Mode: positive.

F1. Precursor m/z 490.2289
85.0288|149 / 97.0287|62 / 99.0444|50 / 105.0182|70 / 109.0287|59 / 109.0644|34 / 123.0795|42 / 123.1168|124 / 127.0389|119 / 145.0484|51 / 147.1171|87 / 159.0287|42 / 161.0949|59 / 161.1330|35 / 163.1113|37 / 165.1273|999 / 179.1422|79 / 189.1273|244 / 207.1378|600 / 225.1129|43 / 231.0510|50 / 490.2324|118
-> Likely formula C22H32O11 ([M+NH4]+, ion C22H36NO11+). Confidence 0.97. RT = 5.2 min.
Assigned peaks: 85.0288 = C4H5O2+ | 97.0287 = C5H5O2+ | 99.0444 = C5H7O2+ | 105.0182 = C3H5O4+ | 109.0287 = C6H5O2+ | 123.1168 = C9H15+ | 127.0389 = C6H7O3+ | 147.1171 = C11H15+ | 159.0287 = C6H7O5+ | 165.1273 = C11H17O+ | 189.1273 = C13H17O+ | 207.1378 = C13H19O2+ | 225.1129 = C12H17O4+ | 231.0510 = C9H11O7+ | 490.2324 = precursor

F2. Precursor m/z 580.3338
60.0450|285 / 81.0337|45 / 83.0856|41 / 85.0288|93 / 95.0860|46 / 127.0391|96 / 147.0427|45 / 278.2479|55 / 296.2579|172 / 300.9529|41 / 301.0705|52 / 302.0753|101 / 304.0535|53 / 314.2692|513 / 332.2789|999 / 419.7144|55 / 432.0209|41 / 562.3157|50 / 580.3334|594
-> Likely formula C27H49NO12 ([M+H]+, ion C27H50NO12+). Class: Fatty Acyls. Confidence 0.92. RT = 5.2 min.
Assigned peaks: 60.0450 = C2H6NO+ | 81.0337 = C5H5O+ | 83.0856 = C6H11+ | 85.0288 = C4H5O2+ | 95.0860 = C7H11+ | 127.0391 = C6H7O3+ | 278.2479 = C18H32NO+ | 296.2579 = C18H34NO2+ | 301.0705 = C16H13O6+ | 314.2692 = C18H36NO3+ | 332.2789 = C18H38NO4+ | 580.3334 = precursor

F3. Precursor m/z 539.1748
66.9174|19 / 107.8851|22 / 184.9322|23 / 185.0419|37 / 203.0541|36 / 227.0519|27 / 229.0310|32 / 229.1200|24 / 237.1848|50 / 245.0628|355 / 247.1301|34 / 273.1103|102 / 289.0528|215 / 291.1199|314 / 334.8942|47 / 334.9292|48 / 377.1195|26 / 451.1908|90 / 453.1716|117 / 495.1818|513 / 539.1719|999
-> Likely formula C23H32O13 ([M+Na]+, ion C23H32NaO13+). Confidence 0.96. RT = 5.3 min.
Assigned peaks: 185.0419 = C6H10NaO5+ | 227.0519 = C8H12NaO6+ | 229.0310 = C7H10NaO7+ | 229.1200 = C13H18NaO2+ | 237.1848 = C15H25O2+ | 245.0628 = C8H14NaO7+ | 247.1301 = C13H20NaO3+ | 273.1103 = C14H18NaO4+ | 289.0528 = C9H14NaO9+ | 291.1199 = C14H20NaO5+ | 377.1195 = C17H22NaO8+ | 453.1716 = C20H30NaO10+ (C3H2O3 lost) | 495.1818 = C22H32NaO11+ (CO2 lost) | 539.1719 = precursor

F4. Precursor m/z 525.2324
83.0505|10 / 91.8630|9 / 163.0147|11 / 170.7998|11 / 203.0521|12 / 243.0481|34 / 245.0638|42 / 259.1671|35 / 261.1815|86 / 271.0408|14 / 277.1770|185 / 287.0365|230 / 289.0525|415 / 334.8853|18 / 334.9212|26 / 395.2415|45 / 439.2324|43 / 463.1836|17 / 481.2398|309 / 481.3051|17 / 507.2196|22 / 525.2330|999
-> Likely formula C24H38O11 ([M+Na]+, ion C24H38NaO11+). Confidence 0.92. RT = 5.4 min.
Assigned peaks: 243.0481 = C8H12NaO7+ | 245.0638 = C8H14NaO7+ | 259.1671 = C15H24NaO2+ | 261.1815 = C15H26NaO2+ | 277.1770 = C15H26NaO3+ | 287.0365 = C9H12NaO9+ | 289.0525 = C9H14NaO9+ | 481.2398 = C23H38NaO9+ (CO2 lost) | 507.2196 = C24H36NaO10+ (H2O lost) | 525.2330 = precursor

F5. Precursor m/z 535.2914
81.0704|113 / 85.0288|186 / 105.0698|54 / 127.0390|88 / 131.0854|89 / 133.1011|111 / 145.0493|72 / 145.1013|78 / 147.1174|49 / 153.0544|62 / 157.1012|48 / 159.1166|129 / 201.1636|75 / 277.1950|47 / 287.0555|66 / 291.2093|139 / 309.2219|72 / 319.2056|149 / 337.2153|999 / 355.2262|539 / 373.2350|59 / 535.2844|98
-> Level 3: C29H42O9 | [M+H]+ | CC12CCC(OC3OC(CO)C(O)C(O)C3O)CC1=CCC1C2CCC2(C)C(C3=CC(=O)OC3)CCC12O or isomer. RT = 5.3 min.
Assigned peaks: 81.0704 = C6H9+ | 85.0288 = C4H5O2+ | 105.0698 = C8H9+ | 131.0854 = C10H11+ | 133.1011 = C10H13+ | 145.0493 = C6H9O4+ | 145.1013 = C11H13+ | 147.1174 = C11H15+ | 157.1012 = C12H13+ | 159.1166 = C12H15+ | 277.1950 = C21H25+ | 309.2219 = C22H29O+ | 337.2153 = C23H29O2+ | 355.2262 = C23H31O3+ | 535.2844 = precursor

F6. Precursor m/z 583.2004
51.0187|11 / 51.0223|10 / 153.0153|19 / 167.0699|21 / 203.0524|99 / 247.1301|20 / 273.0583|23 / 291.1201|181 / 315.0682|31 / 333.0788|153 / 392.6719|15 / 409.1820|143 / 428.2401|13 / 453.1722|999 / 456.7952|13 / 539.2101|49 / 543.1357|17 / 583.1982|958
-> Likely formula C25H36O14 ([M+Na]+, ion C25H36NaO14+). Confidence 0.99. RT = 5.2 min.
Assigned peaks: 203.0524 = C6H12NaO6+ | 291.1201 = C14H20NaO5+ | 333.0788 = C11H18NaO10+ | 409.1820 = C19H30NaO8+ | 453.1722 = C20H30NaO10+ | 539.2101 = C24H36NaO12+ (CO2 lost) | 583.1982 = precursor

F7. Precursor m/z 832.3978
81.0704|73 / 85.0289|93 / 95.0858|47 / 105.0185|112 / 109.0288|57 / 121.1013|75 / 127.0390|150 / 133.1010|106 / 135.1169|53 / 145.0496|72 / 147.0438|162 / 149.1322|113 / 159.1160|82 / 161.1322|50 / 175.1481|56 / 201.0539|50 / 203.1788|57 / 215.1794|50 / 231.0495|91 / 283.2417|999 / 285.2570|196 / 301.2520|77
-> Likely formula C39H58O18 ([M+NH4]+, ion C39H62NO18+). Class: Steroids and steroid derivatives. Confidence 0.93. RT = 5.2 min.
Assigned peaks: 81.0704 = C6H9+ | 85.0289 = C4H5O2+ | 95.0858 = C7H11+ | 105.0185 = C3H5O4+ | 109.0288 = C6H5O2+ | 121.1013 = C9H13+ | 127.0390 = C6H7O3+ | 133.1010 = C10H13+ | 135.1169 = C10H15+ | 145.0496 = C6H9O4+ | 147.0438 = C9H7O2+ | 149.1322 = C11H17+ | 161.1322 = C12H17+ | 175.1481 = C13H19+ | 201.0539 = C12H9O3+ | 203.1788 = C15H23+ | 215.1794 = C16H23+ | 231.0495 = C9H11O7+ | 283.2417 = C21H31+ | 285.2570 = C21H33+ | 301.2520 = C21H33O+

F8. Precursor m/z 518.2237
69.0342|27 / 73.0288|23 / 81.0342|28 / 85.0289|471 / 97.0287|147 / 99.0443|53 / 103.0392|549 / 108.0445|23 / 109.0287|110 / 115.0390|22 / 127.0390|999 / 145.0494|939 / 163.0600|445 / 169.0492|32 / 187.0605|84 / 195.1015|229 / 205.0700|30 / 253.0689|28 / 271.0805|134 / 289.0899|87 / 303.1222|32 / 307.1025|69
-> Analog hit: 2-(hydroxymethyl)-6-[[3,4,5-trihydroxy-6-(4-prop-2-enylphenoxy)oxan-2-yl]methoxy]oxane-3,4,5-triol | C=CCc1ccc(OC2OC(COC3OC(CO)C(O)C(O)C3O)C(O)C(O)C2O)cc1 | [M+NH4]+ | delta +42.0106 | +C2H2O. So [M+NH4]+ of C23H32O12. The formula is firmer than the structure. RT = 5.4 min.
Assigned peaks: 69.0342 = C4H5O+ | 73.0288 = C3H5O2+ | 81.0342 = C5H5O+ | 85.0289 = C4H5O2+ | 97.0287 = C5H5O2+ | 99.0443 = C5H7O2+ | 103.0392 = C4H7O3+ | 109.0287 = C6H5O2+ | 115.0390 = C5H7O3+ | 127.0390 = C6H7O3+ | 145.0494 = C6H9O4+ | 163.0600 = C6H11O5+ | 169.0492 = C8H9O4+ | 187.0605 = C8H11O5+ | 205.0700 = C8H13O6+ | 271.0805 = C12H15O7+

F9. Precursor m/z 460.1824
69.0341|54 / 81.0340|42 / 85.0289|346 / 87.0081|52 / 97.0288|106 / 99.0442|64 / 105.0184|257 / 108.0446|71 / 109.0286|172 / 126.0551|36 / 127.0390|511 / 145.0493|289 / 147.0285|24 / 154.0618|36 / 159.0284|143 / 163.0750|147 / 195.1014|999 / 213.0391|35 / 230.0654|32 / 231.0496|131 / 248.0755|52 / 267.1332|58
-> Likely formula C20H26O11 ([M+NH4]+, ion C20H30NO11+). Confidence 0.99. RT = 5.5 min.
Candidates for C20H26O11 [M+NH4]+, with the chance of each: 0.11 C=CCc1cc(OC)c(OC2OC(COC(=O)CC(=O)O)C(O)C(O)C2O)c(OC)c1 (in silico) | 0.89 something else
Assigned peaks: 69.0341 = C4H5O+ | 81.0340 = C5H5O+ | 85.0289 = C4H5O2+ | 87.0081 = C3H3O3+ | 97.0288 = C5H5O2+ | 99.0442 = C5H7O2+ | 105.0184 = C3H5O4+ | 109.0286 = C6H5O2+ | 127.0390 = C6H7O3+ | 145.0493 = C6H9O4+ | 159.0284 = C6H7O5+ | 163.0750 = C10H11O2+ | 195.1014 = C11H15O3+ | 231.0496 = C9H11O7+ | 248.0755 = C9H14NO7+

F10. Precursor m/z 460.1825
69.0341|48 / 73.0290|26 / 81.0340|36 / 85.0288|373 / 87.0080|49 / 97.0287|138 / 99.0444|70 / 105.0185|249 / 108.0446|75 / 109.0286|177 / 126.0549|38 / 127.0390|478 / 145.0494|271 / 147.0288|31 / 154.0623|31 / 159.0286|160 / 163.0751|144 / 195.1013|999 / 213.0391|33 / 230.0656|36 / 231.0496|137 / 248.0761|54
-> Likely formula C20H26O11 ([M+NH4]+, ion C20H30NO11+). Confidence 0.99. RT = 5.5 min.
Candidates for C20H26O11 [M+NH4]+, with the chance of each: 0.11 C=CCc1cc(OC)c(OC2OC(COC(=O)CC(=O)O)C(O)C(O)C2O)c(OC)c1 (in silico) | 0.89 something else
Assigned peaks: 69.0341 = C4H5O+ | 85.0288 = C4H5O2+ | 87.0080 = C3H3O3+ | 97.0287 = C5H5O2+ | 99.0444 = C5H7O2+ | 105.0185 = C3H5O4+ | 109.0286 = C6H5O2+ | 127.0390 = C6H7O3+ | 145.0494 = C6H9O4+ | 159.0286 = C6H7O5+ | 163.0751 = C10H11O2+ | 195.1013 = C11H15O3+ | 231.0496 = C9H11O7+ | 248.0761 = C9H14NO7+

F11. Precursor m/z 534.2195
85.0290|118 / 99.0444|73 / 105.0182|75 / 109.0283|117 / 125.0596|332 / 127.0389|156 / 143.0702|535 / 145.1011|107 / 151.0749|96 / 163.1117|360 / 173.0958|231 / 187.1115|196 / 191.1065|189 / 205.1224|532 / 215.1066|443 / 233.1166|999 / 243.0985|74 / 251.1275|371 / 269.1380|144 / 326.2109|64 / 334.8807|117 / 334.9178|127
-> Likely formula C23H32O13 ([M+NH4]+, ion C23H36NO13+). Confidence 0.98. RT = 5.2 min.
Assigned peaks: 85.0290 = C4H5O2+ | 99.0444 = C5H7O2+ | 105.0182 = C3H5O4+ | 109.0283 = C6H5O2+ | 125.0596 = C7H9O2+ | 127.0389 = C6H7O3+ | 143.0702 = C7H11O3+ | 145.1011 = C11H13+ | 151.0749 = C9H11O2+ | 163.1117 = C11H15O+ | 173.0958 = C12H13O+ | 187.1115 = C13H15O+ | 191.1065 = C12H15O2+ | 205.1224 = C13H17O2+ | 215.1066 = C14H15O2+ | 233.1166 = C14H17O3+ | 251.1275 = C14H19O4+ | 269.1380 = C14H21O5+ | 326.2109 = C21H28NO2+

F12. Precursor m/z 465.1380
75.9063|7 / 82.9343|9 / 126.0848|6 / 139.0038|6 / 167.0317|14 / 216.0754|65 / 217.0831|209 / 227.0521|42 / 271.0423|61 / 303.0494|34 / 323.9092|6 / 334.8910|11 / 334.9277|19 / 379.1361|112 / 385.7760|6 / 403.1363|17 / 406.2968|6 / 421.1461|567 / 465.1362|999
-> Likely formula C20H26O11 ([M+Na]+, ion C20H26NaO11+). Confidence 0.97. RT = 5.4 min.
Candidates for C20H26O11 [M+Na]+, with the chance of each: 0.18 CC=Cc1cc(OC)c(OC2OC(COC(=O)CC(=O)O)C(O)C(O)C2O)c(OC)c1 (in silico) | 0.82 something else
Assigned peaks: 216.0754 = C11H13NaO3+• | 217.0831 = C11H14NaO3+ | 227.0521 = C8H12NaO6+ | 271.0423 = C9H12NaO8+ | 303.0494 = C13H12NaO7+ | 379.1361 = C17H24NaO8+ (C3H2O3 lost) | 421.1461 = C19H26NaO9+ (CO2 lost) | 465.1362 = precursor

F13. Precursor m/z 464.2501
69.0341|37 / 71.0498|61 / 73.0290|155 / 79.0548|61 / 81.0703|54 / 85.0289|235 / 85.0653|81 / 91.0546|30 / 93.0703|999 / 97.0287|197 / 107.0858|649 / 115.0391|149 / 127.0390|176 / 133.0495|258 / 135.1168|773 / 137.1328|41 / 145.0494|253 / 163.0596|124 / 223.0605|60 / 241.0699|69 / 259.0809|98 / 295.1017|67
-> CC1(C)C2CC=C(COC3OC(COC4OCC(O)(CO)C4O)C(O)C(O)C3O)C1C2 or a close isomer (C21H34O10, [M+NH4]+). Class: Prenol lipids. Confidence 0.95. RT = 5.2 min.
Candidates for C21H34O10 [M+NH4]+, with the chance of each: 0.09 CC1(C)C2CC=C(COC3OC(COC4OC(CO)C(O)C4O)C(O)C(O)C3O)C1C2 | 0.09 CC1(C)C2CC=C(COC3OC(COC4OCC(O)(CO)C4O)C(O)C(O)C3O)C1C2 | 0.08 CC1(C)C2C=C(COC3OC(COC4OCC(O)(CO)C4O)C(O)C(O)C3O)CC1C2 | 0.05 CC1(C)C2CC=C(COC3OC(COC4OCC(O)C(O)C4O)C(O)C(O)C3O)C1C2 | 0.69 something else
Assigned peaks: 71.0498 = C4H7O+ | 73.0290 = C3H5O2+ | 79.0548 = C6H7+ | 81.0703 = C6H9+ | 85.0289 = C4H5O2+ | 85.0653 = C5H9O+ | 93.0703 = C7H9+ | 97.0287 = C5H5O2+ | 107.0858 = C8H11+ | 115.0391 = C5H7O3+ | 127.0390 = C6H7O3+ | 133.0495 = C5H9O4+ | 135.1168 = C10H15+ | 137.1328 = C10H17+ | 145.0494 = C6H9O4+ | 163.0596 = C6H11O5+ | 223.0605 = C11H11O5+ | 241.0699 = C11H13O6+ | 259.0809 = C11H15O7+ | 295.1017 = C11H19O9+

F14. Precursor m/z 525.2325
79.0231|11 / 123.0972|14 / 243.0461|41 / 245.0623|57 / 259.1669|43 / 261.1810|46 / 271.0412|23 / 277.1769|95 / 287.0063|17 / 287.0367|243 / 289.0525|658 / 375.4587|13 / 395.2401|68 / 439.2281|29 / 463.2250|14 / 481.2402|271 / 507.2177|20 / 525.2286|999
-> Likely formula C24H38O11 ([M+Na]+, ion C24H38NaO11+). Confidence 0.93. RT = 5.4 min.
Assigned peaks: 245.0623 = C8H14NaO7+ | 259.1669 = C15H24NaO2+ | 277.1769 = C15H26NaO3+ | 287.0367 = C9H12NaO9+ | 289.0525 = C9H14NaO9+ | 395.2401 = C20H36NaO6+ | 481.2402 = C23H38NaO9+ (CO2 lost) | 525.2286 = precursor

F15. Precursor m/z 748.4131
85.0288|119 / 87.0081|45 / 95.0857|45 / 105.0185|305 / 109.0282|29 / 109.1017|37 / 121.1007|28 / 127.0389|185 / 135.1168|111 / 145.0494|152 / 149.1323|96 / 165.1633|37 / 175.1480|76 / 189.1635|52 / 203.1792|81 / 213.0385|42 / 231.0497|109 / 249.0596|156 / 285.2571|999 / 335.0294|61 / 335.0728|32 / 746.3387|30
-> Likely formula C36H58O15 ([M+NH4]+, ion C36H62NO15+). Confidence 0.99. RT = 5.7 min.
Assigned peaks: 85.0288 = C4H5O2+ | 87.0081 = C3H3O3+ | 95.0857 = C7H11+ | 105.0185 = C3H5O4+ | 127.0389 = C6H7O3+ | 135.1168 = C10H15+ | 145.0494 = C6H9O4+ | 149.1323 = C11H17+ | 175.1480 = C13H19+ | 189.1635 = C14H21+ | 203.1792 = C15H23+ | 213.0385 = C9H9O6+ | 231.0497 = C9H11O7+ | 249.0596 = C9H13O8+ | 285.2571 = C21H33+

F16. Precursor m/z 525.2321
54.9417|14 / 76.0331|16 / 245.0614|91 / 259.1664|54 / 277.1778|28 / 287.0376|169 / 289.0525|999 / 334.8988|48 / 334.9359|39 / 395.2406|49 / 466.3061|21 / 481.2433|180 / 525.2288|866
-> Likely formula C24H38O11 ([M+Na]+, ion C24H38NaO11+). Confidence 0.94. RT = 5.3 min.
Assigned peaks: 259.1664 = C15H24NaO2+ | 287.0376 = C9H12NaO9+ | 289.0525 = C9H14NaO9+ | 395.2406 = C20H36NaO6+ | 481.2433 = C23H38NaO9+ (CO2 lost) | 525.2288 = precursor

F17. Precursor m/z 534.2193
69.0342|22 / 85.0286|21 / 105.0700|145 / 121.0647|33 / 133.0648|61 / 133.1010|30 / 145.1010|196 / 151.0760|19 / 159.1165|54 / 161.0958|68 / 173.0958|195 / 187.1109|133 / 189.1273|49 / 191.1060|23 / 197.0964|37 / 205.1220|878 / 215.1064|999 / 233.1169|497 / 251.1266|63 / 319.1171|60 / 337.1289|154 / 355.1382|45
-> Likely formula C23H32O13 ([M+NH4]+, ion C23H36NO13+). Confidence 0.96. RT = 5.2 min.
Assigned peaks: 105.0700 = C8H9+ | 133.0648 = C9H9O+ | 145.1010 = C11H13+ | 159.1165 = C12H15+ | 161.0958 = C11H13O+ | 173.0958 = C12H13O+ | 189.1273 = C13H17O+ | 205.1220 = C13H17O2+ | 215.1064 = C14H15O2+ | 233.1169 = C14H17O3+ | 337.1289 = C17H21O7+ | 355.1382 = C17H23O8+

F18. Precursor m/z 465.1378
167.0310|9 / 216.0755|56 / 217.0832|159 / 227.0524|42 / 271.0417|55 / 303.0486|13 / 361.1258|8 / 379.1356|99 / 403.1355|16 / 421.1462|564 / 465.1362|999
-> Likely formula C20H26O11 ([M+Na]+, ion C20H26NaO11+). Confidence 0.97. RT = 5.5 min.
Candidates for C20H26O11 [M+Na]+, with the chance of each: 0.18 CC=Cc1cc(OC)c(OC2OC(COC(=O)CC(=O)O)C(O)C(O)C2O)c(OC)c1 (in silico) | 0.82 something else
Assigned peaks: 217.0832 = C11H14NaO3+ | 227.0524 = C8H12NaO6+ | 271.0417 = C9H12NaO8+ | 379.1356 = C17H24NaO8+ (C3H2O3 lost) | 421.1462 = C19H26NaO9+ (CO2 lost) | 465.1362 = precursor

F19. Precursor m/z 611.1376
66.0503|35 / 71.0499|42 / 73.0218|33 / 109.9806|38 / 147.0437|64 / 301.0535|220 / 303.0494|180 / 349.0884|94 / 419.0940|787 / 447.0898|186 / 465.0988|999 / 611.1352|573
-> Likely formula C28H28O14 ([M+Na]+, ion C28H28NaO14+). Confidence 0.96. RT = 5.3 min.
Assigned peaks: 71.0499 = C4H7O+ | 147.0437 = C9H7O2+ | 301.0535 = C10H14NaO9+ | 349.0884 = C15H18NaO8+ | 447.0898 = C19H20NaO11+ | 465.0988 = C19H22NaO12+ | 611.1352 = precursor

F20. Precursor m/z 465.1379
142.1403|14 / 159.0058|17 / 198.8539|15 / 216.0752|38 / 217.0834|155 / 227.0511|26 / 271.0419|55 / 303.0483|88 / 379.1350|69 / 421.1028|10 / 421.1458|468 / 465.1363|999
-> Likely formula C20H26O11 ([M+Na]+, ion C20H26NaO11+). Confidence 0.96. RT = 5.5 min.
Candidates for C20H26O11 [M+Na]+, with the chance of each: 0.18 CC=Cc1cc(OC)c(OC2OC(COC(=O)CC(=O)O)C(O)C(O)C2O)c(OC)c1 (in silico) | 0.82 something else
Assigned peaks: 217.0834 = C11H14NaO3+ | 271.0419 = C9H12NaO8+ | 303.0483 = C13H12NaO7+ | 379.1350 = C17H24NaO8+ (C3H2O3 lost) | 421.1458 = C19H26NaO9+ (CO2 lost) | 465.1363 = precursor

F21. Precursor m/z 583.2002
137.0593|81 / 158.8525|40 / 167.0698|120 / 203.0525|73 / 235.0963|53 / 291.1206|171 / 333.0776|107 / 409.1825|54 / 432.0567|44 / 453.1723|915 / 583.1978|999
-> Likely formula C25H36O14 ([M+Na]+, ion C25H36NaO14+). Confidence 0.97. RT = 5.2 min.
Assigned peaks: 137.0593 = C8H9O2+ | 167.0698 = C9H11O3+ | 203.0525 = C6H12NaO6+ | 235.0963 = C13H15O4+ | 291.1206 = C14H20NaO5+ | 409.1825 = C19H30NaO8+ | 453.1723 = C20H30NaO10+ | 583.1978 = precursor

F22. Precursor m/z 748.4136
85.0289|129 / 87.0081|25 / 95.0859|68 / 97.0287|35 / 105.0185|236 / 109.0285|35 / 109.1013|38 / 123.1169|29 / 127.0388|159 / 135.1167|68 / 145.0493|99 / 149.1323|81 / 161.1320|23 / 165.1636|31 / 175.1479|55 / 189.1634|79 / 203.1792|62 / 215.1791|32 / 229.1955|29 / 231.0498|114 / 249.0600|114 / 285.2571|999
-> Likely formula C36H58O15 ([M+NH4]+, ion C36H62NO15+). Confidence 0.99. RT = 5.7 min.
Assigned peaks: 85.0289 = C4H5O2+ | 95.0859 = C7H11+ | 105.0185 = C3H5O4+ | 127.0388 = C6H7O3+ | 135.1167 = C10H15+ | 145.0493 = C6H9O4+ | 149.1323 = C11H17+ | 175.1479 = C13H19+ | 189.1634 = C14H21+ | 203.1792 = C15H23+ | 231.0498 = C9H11O7+ | 249.0600 = C9H13O8+ | 285.2571 = C21H33+

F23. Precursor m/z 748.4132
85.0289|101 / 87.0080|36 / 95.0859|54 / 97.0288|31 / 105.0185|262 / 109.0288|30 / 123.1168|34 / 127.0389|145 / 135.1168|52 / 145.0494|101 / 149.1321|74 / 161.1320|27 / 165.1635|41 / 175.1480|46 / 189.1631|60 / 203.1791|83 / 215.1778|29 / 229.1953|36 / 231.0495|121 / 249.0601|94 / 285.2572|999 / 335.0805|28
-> Likely formula C36H58O15 ([M+NH4]+, ion C36H62NO15+). Confidence 0.99. RT = 5.7 min.
Assigned peaks: 85.0289 = C4H5O2+ | 95.0859 = C7H11+ | 105.0185 = C3H5O4+ | 127.0389 = C6H7O3+ | 135.1168 = C10H15+ | 145.0494 = C6H9O4+ | 149.1321 = C11H17+ | 165.1635 = C12H21+ | 175.1480 = C13H19+ | 189.1631 = C14H21+ | 203.1791 = C15H23+ | 231.0495 = C9H11O7+ | 249.0601 = C9H13O8+ | 285.2572 = C21H33+

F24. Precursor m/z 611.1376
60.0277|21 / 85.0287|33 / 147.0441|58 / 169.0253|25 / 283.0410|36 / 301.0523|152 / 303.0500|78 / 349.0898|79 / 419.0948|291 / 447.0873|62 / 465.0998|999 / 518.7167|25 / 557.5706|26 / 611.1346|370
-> Likely formula C28H28O14 ([M+Na]+, ion C28H28NaO14+). Confidence 0.96. RT = 5.3 min.
Assigned peaks: 147.0441 = C9H7O2+ | 301.0523 = C10H14NaO9+ | 303.0500 = C15H11O7+ | 349.0898 = C15H18NaO8+ | 419.0948 = C18H20NaO10+ | 465.0998 = C19H22NaO12+ | 611.1346 = precursor

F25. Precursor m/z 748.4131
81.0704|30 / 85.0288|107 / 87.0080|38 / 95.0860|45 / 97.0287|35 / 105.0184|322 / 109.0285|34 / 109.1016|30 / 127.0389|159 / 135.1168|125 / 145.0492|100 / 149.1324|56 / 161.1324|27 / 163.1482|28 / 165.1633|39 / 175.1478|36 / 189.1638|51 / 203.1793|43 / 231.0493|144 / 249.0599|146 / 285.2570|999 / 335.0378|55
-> Likely formula C36H58O15 ([M+NH4]+, ion C36H62NO15+). Confidence 0.99. RT = 5.7 min.
Assigned peaks: 85.0288 = C4H5O2+ | 95.0860 = C7H11+ | 105.0184 = C3H5O4+ | 127.0389 = C6H7O3+ | 135.1168 = C10H15+ | 145.0492 = C6H9O4+ | 149.1324 = C11H17+ | 189.1638 = C14H21+ | 203.1793 = C15H23+ | 231.0493 = C9H11O7+ | 249.0599 = C9H13O8+ | 285.2570 = C21H33+

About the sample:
Organism: Euonymus atropurpureus
Mass spectrometer: Orbitrap Fusion
Sample: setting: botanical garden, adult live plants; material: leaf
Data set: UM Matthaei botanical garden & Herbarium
